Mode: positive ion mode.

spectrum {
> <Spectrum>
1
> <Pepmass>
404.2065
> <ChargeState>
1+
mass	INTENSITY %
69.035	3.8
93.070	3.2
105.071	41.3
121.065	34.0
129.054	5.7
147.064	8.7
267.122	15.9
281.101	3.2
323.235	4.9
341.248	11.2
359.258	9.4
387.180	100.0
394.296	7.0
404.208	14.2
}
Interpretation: Ion C22H30NO6+, likely [M+NH4]+ of C22H26O6; structure open. (p = 0.98). Elutes at 0.5 min.
Peak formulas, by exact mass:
m/z 105.071 C8H9+
m/z 121.065 C8H9O+
m/z 129.054 C6H9O3+
m/z 147.064 C6H11O4+
m/z 267.122 C14H19O5+
m/z 387.180 C22H27O6+ loss of NH3
m/z 404.208 C22H30NO6+ precursor
Chance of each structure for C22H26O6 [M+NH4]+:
47% Cc1ccc(C2OC3COC(c4ccc(C)cc4)OC3C(C(O)CO)O2)cc1
6% Cc1cccc(C2OC3COC(c4cccc(C)c4)OC3C(C(O)CO)O2)c1
5% Cc1ccccc1C1OC2COC(c3ccccc3C)OC2C(C(O)CO)O1
4% Cc1ccc(C2OCC(C3OC(c4ccc(C)cc4)OC3C(O)CO)O2)cc1
38% none of these

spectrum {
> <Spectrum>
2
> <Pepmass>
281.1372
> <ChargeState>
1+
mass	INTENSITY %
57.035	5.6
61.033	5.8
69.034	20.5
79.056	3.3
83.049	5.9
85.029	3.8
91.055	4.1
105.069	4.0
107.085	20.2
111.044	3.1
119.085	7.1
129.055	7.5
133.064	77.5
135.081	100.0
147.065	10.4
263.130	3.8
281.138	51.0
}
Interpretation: The ion is C15H21O5+. (p = 0.99). Elutes at 0.7 min.
Peak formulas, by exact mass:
m/z 69.034 C4H5O+
m/z 83.049 C5H7O+
m/z 91.055 C7H7+
m/z 107.085 C8H11+
m/z 119.085 C9H11+
m/z 129.055 C6H9O3+
m/z 133.064 C9H9O+
m/z 135.081 C9H11O+
m/z 147.065 C6H11O4+
m/z 281.138 C15H21O5+ precursor

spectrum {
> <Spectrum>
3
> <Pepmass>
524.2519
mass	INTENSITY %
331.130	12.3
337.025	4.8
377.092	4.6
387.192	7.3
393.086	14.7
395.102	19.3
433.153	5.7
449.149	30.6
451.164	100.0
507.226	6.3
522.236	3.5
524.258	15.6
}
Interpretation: Not annotated. Elutes at 0.9 min.

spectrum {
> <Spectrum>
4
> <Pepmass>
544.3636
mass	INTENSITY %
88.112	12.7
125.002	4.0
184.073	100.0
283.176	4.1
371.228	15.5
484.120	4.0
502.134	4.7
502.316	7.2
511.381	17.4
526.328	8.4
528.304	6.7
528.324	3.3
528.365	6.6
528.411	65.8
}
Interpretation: No confident match or formula. Elutes at 1.1 min.

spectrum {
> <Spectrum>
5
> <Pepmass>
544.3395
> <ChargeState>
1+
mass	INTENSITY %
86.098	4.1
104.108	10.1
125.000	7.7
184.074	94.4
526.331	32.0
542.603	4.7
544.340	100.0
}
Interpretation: [M+H]+ of LPC 20:4, C28H50NO7P (rule-based lipid annotation). Elutes at 1.2 min.
Peak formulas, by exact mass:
m/z 104.108 C5H14NO+
m/z 125.000 C2H6O4P+
m/z 184.074 C5H15NO4P+
m/z 526.331 C28H49NO6P+ loss of H2O
m/z 544.340 C28H51NO7P+ precursor

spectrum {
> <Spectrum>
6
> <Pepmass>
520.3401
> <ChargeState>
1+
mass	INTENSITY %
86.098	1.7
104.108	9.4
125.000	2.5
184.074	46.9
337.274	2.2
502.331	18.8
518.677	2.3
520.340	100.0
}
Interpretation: Fragments are those of a lysophosphatidylcholine. Mass fits LPC 18:2, C26H50NO7P, as [M+H]+. Elutes at 1.5 min.
Peak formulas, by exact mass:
m/z 104.108 C5H14NO+
m/z 125.000 C2H6O4P+
m/z 184.074 C5H15NO4P+
m/z 337.274 C21H37O3+
m/z 502.331 C26H49NO6P+ loss of H2O
m/z 520.340 C26H51NO7P+ precursor

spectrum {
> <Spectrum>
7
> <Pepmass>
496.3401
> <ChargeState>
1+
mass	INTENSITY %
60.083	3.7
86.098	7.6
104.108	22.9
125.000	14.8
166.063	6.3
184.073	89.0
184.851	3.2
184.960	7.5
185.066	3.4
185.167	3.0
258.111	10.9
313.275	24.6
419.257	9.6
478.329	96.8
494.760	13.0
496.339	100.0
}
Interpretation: Lipid: LPC 16:0 (C24H50NO7P, [M+H]+). The spectrum gives chain length, not branching or attachment site. Elutes at 1.6 min.
Peak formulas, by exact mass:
m/z 86.098 C5H12N+
m/z 104.108 C5H14NO+
m/z 125.000 C2H6O4P+
m/z 166.063 C5H13NO3P+
m/z 184.073 C5H15NO4P+
m/z 313.275 C19H37O3+
m/z 419.257 C21H40O6P+ loss of C3H11NO
m/z 478.329 C24H49NO6P+ loss of H2O
m/z 496.339 C24H51NO7P+ precursor

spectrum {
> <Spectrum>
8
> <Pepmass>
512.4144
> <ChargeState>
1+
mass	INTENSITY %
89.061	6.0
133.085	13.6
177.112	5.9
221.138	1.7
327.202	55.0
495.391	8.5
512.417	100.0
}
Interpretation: Ion C26H58NO8+, likely [M+NH4]+ of C26H54O8; structure open. Class: Organooxygen compounds. (p = 0.97). Elutes at 1.6 min.
Peak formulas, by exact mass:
m/z 89.061 C4H9O2+
m/z 133.085 C6H13O3+
m/z 177.112 C8H17O4+
m/z 327.202 C14H31O8+
m/z 495.391 C26H55O8+ loss of NH3
m/z 512.417 C26H58NO8+ precursor
Chance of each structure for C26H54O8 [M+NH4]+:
18% Dodecylheptaglycol, CCCCCCCCCCCCOCCOCCOCCOCCOCCOCCOCCO
7% CCCCCCCCCCC(C)OCCOCCOCCOCCOCCOCCOCCO (in silico)
6% CCCCCCCC(CCCC)OCCOCCOCCOCCOCCOCCOCCO
69% none of these

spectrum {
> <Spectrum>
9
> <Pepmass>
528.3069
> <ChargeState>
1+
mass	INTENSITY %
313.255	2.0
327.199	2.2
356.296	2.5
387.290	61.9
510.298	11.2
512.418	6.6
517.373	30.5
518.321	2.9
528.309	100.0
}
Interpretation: Lipid: LPE 22:5 (C27H46NO7P, [M+H]+). Elutes at 1.6 min.
Peak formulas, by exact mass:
m/z 356.296 C24H38NO+
m/z 387.290 C25H39O3+
m/z 510.298 C27H45NO6P+ loss of H2O
m/z 528.309 C27H47NO7P+ precursor

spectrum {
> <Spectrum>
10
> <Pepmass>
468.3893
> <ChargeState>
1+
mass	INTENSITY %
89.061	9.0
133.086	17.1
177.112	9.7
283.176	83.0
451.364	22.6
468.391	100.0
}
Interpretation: Ion C24H54NO7+, likely [M+NH4]+ of C24H50O7; structure open. Class: Organooxygen compounds. (p = 0.98). Elutes at 1.7 min.
Peak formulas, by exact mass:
m/z 283.176 C12H27O7+
m/z 451.364 C24H51O7+ loss of NH3
m/z 468.391 C24H54NO7+ precursor
Chance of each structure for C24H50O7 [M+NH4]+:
45% Hexaethylene glycol monododecyl ether, CCCCCCCCCCCCOCCOCCOCCOCCOCCOCCO
4% CCCCCCCCCCC(C)OCCOCCOCCOCCOCCOCCO (in silico)
3% CCCCCCCC(CCCC)OCCOCCOCCOCCOCCOCCO
48% none of these

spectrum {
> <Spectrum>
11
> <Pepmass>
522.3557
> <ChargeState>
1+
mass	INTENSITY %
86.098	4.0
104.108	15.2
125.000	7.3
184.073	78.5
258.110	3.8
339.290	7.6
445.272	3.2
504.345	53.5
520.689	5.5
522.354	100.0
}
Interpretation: Lipid: LPC 18:1 (C26H52NO7P, [M+H]+). The chain is known only by its carbons and double bonds. Elutes at 1.7 min.
Peak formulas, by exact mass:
m/z 86.098 C5H12N+
m/z 104.108 C5H14NO+
m/z 125.000 C2H6O4P+
m/z 184.073 C5H15NO4P+
m/z 258.110 C8H21NO6P+
m/z 339.290 C21H39O3+
m/z 445.272 C23H42O6P+ loss of C3H11NO
m/z 504.345 C26H51NO6P+ loss of H2O
m/z 522.354 C26H53NO7P+ precursor

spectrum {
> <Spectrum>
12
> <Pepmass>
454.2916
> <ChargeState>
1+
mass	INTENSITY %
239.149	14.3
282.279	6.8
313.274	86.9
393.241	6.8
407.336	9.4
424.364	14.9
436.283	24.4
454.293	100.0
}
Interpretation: lysophosphatidylethanolamine; LPE 16:0; C21H44NO7P; [M+H]+. Elutes at 1.8 min.
Peak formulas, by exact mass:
m/z 282.279 C18H36NO+
m/z 313.274 C19H37O3+
m/z 393.241 C19H38O6P+ loss of C2H7NO
m/z 436.283 C21H43NO6P+ loss of H2O
m/z 454.293 C21H45NO7P+ precursor

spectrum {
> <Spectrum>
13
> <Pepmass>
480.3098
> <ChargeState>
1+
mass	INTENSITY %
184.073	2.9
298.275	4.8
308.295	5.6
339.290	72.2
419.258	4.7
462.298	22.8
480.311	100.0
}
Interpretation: Fragments are those of a lysophosphatidylethanolamine. Mass fits LPE 18:1, C23H46NO7P, as [M+H]+. Elutes at 1.9 min.
Peak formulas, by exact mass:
m/z 298.275 C18H36NO2+
m/z 308.295 C20H38NO+
m/z 339.290 C21H39O3+
m/z 419.258 C21H40O6P+ loss of C2H7NO
m/z 462.298 C23H45NO6P+ loss of H2O
m/z 480.311 C23H47NO7P+ precursor

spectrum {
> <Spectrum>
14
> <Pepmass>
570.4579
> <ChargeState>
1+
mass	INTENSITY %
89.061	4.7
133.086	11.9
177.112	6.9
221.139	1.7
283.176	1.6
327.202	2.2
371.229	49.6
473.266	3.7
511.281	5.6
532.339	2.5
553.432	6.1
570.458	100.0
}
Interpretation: Ion C29H64NO9+, likely [M+NH4]+ of C29H60O9; structure open. Class: Organooxygen compounds. (p = 0.96). Elutes at 2.0 min.
Peak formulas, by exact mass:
m/z 89.061 C4H9O2+
m/z 133.086 C6H13O3+
m/z 177.112 C8H17O4+
m/z 327.202 C14H31O8+
m/z 371.229 C16H35O9+
m/z 553.432 C29H61O9+ loss of NH3
m/z 570.458 C29H64NO9+ precursor
Chance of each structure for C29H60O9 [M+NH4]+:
23% CCCCCCCCCCCC(C)OCCOCCOCCOCCOCCOCCOCCOCCO
6% CCCCCCCCCCCCCOCCOCCOCCOCCOCCOCCOCCOCCO
3% CCCCCCC(CCCCCC)OCCOCCOCCOCCOCCOCCOCCOCCO (in silico)
68% none of these

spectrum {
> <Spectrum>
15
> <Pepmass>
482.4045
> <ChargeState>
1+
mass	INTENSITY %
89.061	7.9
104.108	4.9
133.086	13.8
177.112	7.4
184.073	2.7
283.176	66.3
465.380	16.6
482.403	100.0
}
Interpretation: Ion C25H56NO7+, likely [M+NH4]+ of C25H52O7; structure open. Class: Organooxygen compounds. (p = 0.94). Elutes at 2.0 min.
Peak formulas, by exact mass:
m/z 283.176 C12H27O7+
m/z 465.380 C25H53O7+ loss of NH3
m/z 482.403 C25H56NO7+ precursor
Chance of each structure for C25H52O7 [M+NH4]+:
22% CCCCCCCCCCCCCOCCOCCOCCOCCOCCOCCO
10% CCCCCCCCCCCC(C)OCCOCCOCCOCCOCCOCCO (in silico)
68% none of these

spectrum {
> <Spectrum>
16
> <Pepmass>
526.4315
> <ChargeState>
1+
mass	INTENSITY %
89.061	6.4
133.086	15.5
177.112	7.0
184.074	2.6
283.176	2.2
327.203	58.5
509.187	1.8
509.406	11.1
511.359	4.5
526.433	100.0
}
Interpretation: Ion C27H60NO8+, likely [M+NH4]+ of C27H56O8; structure open. Class: Organooxygen compounds. (p = 0.92). Elutes at 2.0 min.
Peak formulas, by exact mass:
m/z 327.203 C14H31O8+
m/z 509.406 C27H57O8+ loss of NH3
m/z 526.433 C27H60NO8+ precursor

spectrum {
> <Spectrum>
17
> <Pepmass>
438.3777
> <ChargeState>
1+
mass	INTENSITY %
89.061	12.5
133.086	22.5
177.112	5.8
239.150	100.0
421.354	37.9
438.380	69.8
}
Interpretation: Ion C23H52NO6+, likely [M+NH4]+ of C23H48O6; structure open. Class: Organooxygen compounds. (p = 0.98). Elutes at 2.1 min.
Peak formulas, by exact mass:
m/z 239.150 C10H23O6+
m/z 421.354 C23H49O6+ loss of NH3
m/z 438.380 C23H52NO6+ precursor
Chance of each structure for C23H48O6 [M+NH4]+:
20% 2-[2-[2-[2-(2-tridecoxyethoxy)ethoxy]ethoxy]ethoxy]ethanol, CCCCCCCCCCCCCOCCOCCOCCOCCOCCO
8% CCCCCCCCCCCC(C)OCCOCCOCCOCCOCCO (in silico)
3% CC(C)CC(C)CCCC(C)CCOCCOCCOCCOCCOCCO
69% none of these

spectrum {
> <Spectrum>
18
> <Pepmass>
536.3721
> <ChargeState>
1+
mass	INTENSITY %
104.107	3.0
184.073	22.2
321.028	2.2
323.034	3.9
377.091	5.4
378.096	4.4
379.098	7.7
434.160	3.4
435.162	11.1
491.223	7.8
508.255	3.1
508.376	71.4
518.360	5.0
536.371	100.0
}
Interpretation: [M+H]+ of LPC 19:1, C27H54NO7P (rule-based lipid annotation). Elutes at 2.1 min.
Peak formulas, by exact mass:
m/z 104.107 C5H14NO+
m/z 184.073 C5H15NO4P+
m/z 508.376 C26H55NO6P+ loss of CO
m/z 518.360 C27H53NO6P+ loss of H2O
m/z 536.371 C27H55NO7P+ precursor

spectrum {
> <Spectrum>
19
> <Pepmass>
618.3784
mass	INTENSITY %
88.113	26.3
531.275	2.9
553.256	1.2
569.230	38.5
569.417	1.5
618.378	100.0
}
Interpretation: No confident match or formula. Elutes at 2.2 min.

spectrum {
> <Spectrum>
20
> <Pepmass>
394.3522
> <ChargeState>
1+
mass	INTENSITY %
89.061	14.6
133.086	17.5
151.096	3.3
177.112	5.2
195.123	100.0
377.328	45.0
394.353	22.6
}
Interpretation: Ion C21H48NO5+, likely [M+NH4]+ of C21H44O5; structure open. Class: Organooxygen compounds. (p = 0.95). Elutes at 2.2 min.
Peak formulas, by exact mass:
m/z 195.123 C8H19O5+
m/z 377.328 C21H45O5+ loss of NH3
m/z 394.353 C21H48NO5+ precursor
Chance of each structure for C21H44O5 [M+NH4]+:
26% 2-[2-[2-(2-tridecoxyethoxy)ethoxy]ethoxy]ethanol, CCCCCCCCCCCCCOCCOCCOCCOCCO
3% 2-[2-[2-[2-(11-methyldodecoxy)ethoxy]ethoxy]ethoxy]ethanol, CC(C)CCCCCCCCCCOCCOCCOCCOCCO
71% none of these

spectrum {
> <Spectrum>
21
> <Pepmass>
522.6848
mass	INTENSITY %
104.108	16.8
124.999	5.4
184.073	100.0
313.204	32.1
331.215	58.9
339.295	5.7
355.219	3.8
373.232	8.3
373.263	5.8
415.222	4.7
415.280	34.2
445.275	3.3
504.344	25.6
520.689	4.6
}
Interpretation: Unassigned. Elutes at 2.3 min.

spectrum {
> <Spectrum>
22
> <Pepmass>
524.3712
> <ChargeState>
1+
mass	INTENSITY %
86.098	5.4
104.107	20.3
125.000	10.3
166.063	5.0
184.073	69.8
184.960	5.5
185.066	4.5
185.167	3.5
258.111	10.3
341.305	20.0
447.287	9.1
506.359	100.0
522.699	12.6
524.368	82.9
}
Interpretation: Level 3: LPC 18:0 | C26H54NO7P | [M+H]+. The spectrum gives chain length, not branching or attachment site. Elutes at 2.4 min.
Peak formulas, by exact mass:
m/z 86.098 C5H12N+
m/z 104.107 C5H14NO+
m/z 125.000 C2H6O4P+
m/z 166.063 C5H13NO3P+
m/z 184.073 C5H15NO4P+
m/z 258.111 C8H21NO6P+
m/z 341.305 C21H41O3+
m/z 447.287 C23H44O6P+ loss of C3H11NO
m/z 506.359 C26H53NO6P+ loss of H2O
m/z 524.368 C26H55NO7P+ precursor

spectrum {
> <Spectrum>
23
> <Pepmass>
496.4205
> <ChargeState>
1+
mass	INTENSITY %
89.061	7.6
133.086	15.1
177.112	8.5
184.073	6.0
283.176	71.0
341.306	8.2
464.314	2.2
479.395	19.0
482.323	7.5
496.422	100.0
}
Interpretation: Ion C26H58NO7+, likely [M+NH4]+ of C26H54O7; structure open. Class: Organooxygen compounds. (p = 0.98). Elutes at 2.5 min.
Peak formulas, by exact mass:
m/z 283.176 C12H27O7+
m/z 479.395 C26H55O7+ loss of NH3
m/z 496.422 C26H58NO7+ precursor
Chance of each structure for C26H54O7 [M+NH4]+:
30% 3,6,9,12,15,18-Hexaoxadotriacontan-1-ol, CCCCCCCCCCCCCCOCCOCCOCCOCCOCCOCCO
7% CCCCCCCCCCCCC(C)OCCOCCOCCOCCOCCOCCO (in silico)
63% none of these

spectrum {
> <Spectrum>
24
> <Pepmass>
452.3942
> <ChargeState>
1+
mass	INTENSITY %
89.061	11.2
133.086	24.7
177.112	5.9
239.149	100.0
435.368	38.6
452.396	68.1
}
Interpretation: Ion C24H54NO6+, likely [M+NH4]+ of C24H50O6; structure open. Class: Organooxygen compounds. (p = 0.98). Elutes at 2.6 min.
Peak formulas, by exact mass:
m/z 239.149 C10H23O6+
m/z 435.368 C24H51O6+ loss of NH3
m/z 452.396 C24H54NO6+ precursor
Chance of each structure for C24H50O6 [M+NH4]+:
43% CCCCCCCCCCCCCCOCCOCCOCCOCCOCCO
5% CCCCCCCCCCCCC(C)OCCOCCOCCOCCOCCO (in silico)
52% none of these

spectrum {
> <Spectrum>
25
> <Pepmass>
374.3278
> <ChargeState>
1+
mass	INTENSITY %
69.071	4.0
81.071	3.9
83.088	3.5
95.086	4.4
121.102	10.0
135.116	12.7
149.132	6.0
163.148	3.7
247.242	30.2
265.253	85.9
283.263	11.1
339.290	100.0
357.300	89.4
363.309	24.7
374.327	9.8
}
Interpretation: [M+NH4]+ of MG 18:1, C21H40O4. (p = 0.90). Elutes at 2.9 min.
Peak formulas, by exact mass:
m/z 95.086 C7H11+
m/z 121.102 C9H13+
m/z 135.116 C10H15+
m/z 149.132 C11H17+
m/z 247.242 C18H31+
m/z 265.253 C18H33O+
m/z 283.263 C18H35O2+ loss of C3H9NO2
m/z 339.290 C21H39O3+ loss of H2O + NH3
m/z 357.300 C21H41O4+ loss of NH3
m/z 374.327 C21H44NO4+ precursor

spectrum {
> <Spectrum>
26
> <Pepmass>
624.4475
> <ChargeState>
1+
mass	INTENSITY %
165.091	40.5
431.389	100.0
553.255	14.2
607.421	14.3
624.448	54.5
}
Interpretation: Ion C35H62NO8+, likely [M+NH4]+ of C35H58O8; structure open. Class: Prenol lipids. (p = 1.00). Elutes at 3.1 min.
Peak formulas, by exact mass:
m/z 165.091 C10H13O2+
m/z 431.389 C29H51O2+
m/z 607.421 C35H59O8+ loss of NH3
m/z 624.448 C35H62NO8+ precursor
Chance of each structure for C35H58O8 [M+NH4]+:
23% Cc1c(C)c2c(c(C)c1OC1OC(C(=O)O)C(O)C(O)C1O)CCC(C)(CCCC(C)CCCC(C)CCCC(C)C)O2 (in silico)
77% none of these

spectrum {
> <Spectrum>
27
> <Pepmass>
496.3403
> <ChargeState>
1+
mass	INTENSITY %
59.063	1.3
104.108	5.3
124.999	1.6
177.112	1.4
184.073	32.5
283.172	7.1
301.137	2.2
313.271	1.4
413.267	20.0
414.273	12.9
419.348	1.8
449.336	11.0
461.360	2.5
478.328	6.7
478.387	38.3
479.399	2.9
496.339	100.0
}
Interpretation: Level 3: LPC 16:0 | C24H50NO7P | [M+H]+. The spectrum gives chain length, not branching or attachment site. Elutes at 3.5 min.
Peak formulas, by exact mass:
m/z 104.108 C5H14NO+
m/z 124.999 C2H6O4P+
m/z 184.073 C5H15NO4P+
m/z 413.267 C19H42O7P+ loss of C5H9N
m/z 478.328 C24H49NO6P+ loss of H2O
m/z 496.339 C24H51NO7P+ precursor

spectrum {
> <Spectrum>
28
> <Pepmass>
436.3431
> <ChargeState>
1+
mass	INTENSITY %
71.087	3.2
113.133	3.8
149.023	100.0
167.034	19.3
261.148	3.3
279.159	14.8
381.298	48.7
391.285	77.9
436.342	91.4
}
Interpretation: Ion C26H46NO4+, likely [M+NH4]+ of C26H42O4; structure open. Class: Benzene and substituted derivatives. (p = 0.93). Elutes at 3.8 min.
Peak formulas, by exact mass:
m/z 149.023 C8H5O3+
m/z 167.034 C8H7O4+
m/z 279.159 C16H23O4+
m/z 381.298 C23H41O4+ loss of C3H5N
m/z 391.285 C24H39O4+ loss of C2H7N
m/z 436.342 C26H46NO4+ precursor

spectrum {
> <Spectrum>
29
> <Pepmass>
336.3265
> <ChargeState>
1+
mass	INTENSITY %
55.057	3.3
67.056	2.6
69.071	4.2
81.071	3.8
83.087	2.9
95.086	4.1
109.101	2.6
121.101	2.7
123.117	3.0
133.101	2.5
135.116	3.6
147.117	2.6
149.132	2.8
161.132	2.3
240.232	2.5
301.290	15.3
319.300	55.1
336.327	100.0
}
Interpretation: The ion is C22H42NO+. (p = 0.99). Elutes at 3.8 min.
Peak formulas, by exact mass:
m/z 69.071 C5H9+
m/z 81.071 C6H9+
m/z 83.087 C6H11+
m/z 95.086 C7H11+
m/z 109.101 C8H13+
m/z 121.101 C9H13+
m/z 123.117 C9H15+
m/z 133.101 C10H13+
m/z 135.116 C10H15+
m/z 147.117 C11H15+
m/z 149.132 C11H17+
m/z 161.132 C12H17+
m/z 240.232 C15H30NO+ loss of C7H12
m/z 301.290 C22H37+ loss of H2O + NH3
m/z 319.300 C22H39O+ loss of NH3
m/z 336.327 C22H42NO+ precursor

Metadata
Organism: Mus musculus
Treatment: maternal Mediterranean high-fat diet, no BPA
Material: plasma
Time: 10 months
Data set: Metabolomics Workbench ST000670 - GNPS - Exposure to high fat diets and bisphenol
